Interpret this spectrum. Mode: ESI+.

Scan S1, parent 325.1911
strong (>30%): 146.0926 180.1020 [C10H14NO2+] 325.1913 [C20H25N2O2+ precursor]
medium (5-30%): 55.0547 [C4H7+] 72.0810 [C4H10N+] 79.0545 [C6H7+] 80.0497 [C5H6N+] 84.0809 [C5H10N+] 86.0965 [C5H12N+] 87.0441 [C4H7O2+] 101.0598 [C5H9O2+] 116.0708 [C5H10NO2+] 124.0759 [C7H10NO+] 132.9410 225.1232 257.1202 [C19H15N+•] 275.1299 [C19H17NO+•] 280.0885 292.0889 294.1698 298.0983 307.1802 [C20H23N2O+ loss of H2O] 309.1160
weak (<5%): 243.8344
Interpretation: Composition C20H25N2O2+; not identified further. Retention time: 2.4 min.
